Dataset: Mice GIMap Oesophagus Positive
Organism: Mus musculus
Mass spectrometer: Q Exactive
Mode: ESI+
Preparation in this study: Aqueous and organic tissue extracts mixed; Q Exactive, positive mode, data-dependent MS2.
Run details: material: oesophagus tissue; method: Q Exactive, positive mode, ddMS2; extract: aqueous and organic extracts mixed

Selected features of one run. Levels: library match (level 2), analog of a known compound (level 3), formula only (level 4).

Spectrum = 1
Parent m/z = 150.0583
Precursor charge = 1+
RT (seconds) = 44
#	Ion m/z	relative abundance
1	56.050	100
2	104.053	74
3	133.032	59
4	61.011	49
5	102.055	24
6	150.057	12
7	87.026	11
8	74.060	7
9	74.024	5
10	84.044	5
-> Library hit: Methionine; C5H11NO2S; [M+H]+; CSCCC(N)C(=O)O.

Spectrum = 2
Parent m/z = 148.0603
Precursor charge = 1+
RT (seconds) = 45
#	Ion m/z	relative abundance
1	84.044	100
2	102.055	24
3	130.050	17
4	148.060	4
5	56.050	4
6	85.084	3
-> [M+H]+, C5H9NO4, NC(CCC(=O)O)C(=O)O, glutamic acid [level 2]. Class: Organic acids and derivatives / Carboxylic acids and derivatives.

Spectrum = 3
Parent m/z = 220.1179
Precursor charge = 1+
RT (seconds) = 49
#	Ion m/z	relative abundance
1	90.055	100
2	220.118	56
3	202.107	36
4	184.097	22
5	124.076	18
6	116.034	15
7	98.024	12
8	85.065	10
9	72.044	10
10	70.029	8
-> C9H17NO5, seen as [M+H]+. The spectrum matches pantothenic acid, CC(C)(CO)C(O)C(=O)NCCC(=O)O (MSI level 2). Class: Organic oxygen compounds / Organooxygen compounds.

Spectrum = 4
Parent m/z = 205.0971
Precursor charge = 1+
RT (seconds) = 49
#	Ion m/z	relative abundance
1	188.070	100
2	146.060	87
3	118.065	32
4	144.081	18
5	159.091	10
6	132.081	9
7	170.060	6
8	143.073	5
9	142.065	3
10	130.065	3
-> Level 2: Tryptophan | C11H12N2O2 | [M+H]+ | c1(CC(N)C(=O)O)c[nH]c2ccccc12 The spectrum does not separate it from O=C(O)CNCc1c[nH]c2ccccc12. (Organoheterocyclic compounds > Indoles and derivatives)

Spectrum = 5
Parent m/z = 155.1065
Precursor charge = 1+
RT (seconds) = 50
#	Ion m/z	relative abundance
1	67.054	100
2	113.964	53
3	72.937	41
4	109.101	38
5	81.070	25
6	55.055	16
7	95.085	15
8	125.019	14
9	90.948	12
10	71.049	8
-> Likely formula C9H14O2 ([M+H]+, ion C9H15O2+).
Structure candidates for C9H14O2 [M+H]+, most likely first: 2-nonen-4-olide, CCCCCC1C=CC(=O)O1 12%; other 88%

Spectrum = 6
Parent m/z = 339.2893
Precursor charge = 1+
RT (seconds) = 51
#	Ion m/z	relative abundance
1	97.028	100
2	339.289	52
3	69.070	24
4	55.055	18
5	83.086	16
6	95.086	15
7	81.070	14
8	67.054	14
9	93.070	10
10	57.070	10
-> Ion formula C21H39O3+; adduct and structure open. Likely class: Glycerolipids.

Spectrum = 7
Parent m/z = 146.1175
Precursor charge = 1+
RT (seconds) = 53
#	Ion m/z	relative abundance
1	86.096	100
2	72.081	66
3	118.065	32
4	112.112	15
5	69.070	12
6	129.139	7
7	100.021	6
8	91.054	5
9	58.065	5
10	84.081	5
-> Ion formula C7H16NO2+; adduct and structure open.

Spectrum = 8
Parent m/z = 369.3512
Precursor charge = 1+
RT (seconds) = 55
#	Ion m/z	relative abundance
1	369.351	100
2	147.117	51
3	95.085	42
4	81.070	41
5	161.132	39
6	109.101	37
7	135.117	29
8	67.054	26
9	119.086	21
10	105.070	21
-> Level 4: C27H45+.

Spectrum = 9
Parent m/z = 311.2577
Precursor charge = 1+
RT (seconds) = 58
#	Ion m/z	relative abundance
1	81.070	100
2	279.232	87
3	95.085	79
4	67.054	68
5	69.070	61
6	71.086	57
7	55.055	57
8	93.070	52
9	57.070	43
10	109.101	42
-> Ion formula C19H35O3+; adduct and structure open. Likely class: Fatty Acyls.

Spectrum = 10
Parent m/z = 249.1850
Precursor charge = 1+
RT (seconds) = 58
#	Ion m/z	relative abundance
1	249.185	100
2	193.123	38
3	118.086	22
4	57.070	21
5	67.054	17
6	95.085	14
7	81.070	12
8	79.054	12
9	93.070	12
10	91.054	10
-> Ion formula C16H25O2+; adduct and structure open.

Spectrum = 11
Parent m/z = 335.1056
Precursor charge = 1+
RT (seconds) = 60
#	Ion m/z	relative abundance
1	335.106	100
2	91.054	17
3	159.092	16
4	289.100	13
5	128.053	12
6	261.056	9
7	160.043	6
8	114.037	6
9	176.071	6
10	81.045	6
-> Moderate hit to Penicillin G, CC1(C)SC2C(NC(=O)Cc3ccccc3)C(=O)N2C1C(=O)O; C16H18N2O4S as [M+H]+. The formula is firmer than the structure.

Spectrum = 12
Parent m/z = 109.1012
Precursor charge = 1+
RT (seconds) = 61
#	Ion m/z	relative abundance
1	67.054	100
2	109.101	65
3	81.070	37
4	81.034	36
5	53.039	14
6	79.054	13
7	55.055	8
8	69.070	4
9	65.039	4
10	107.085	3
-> Ion formula C8H13+; adduct and structure open.
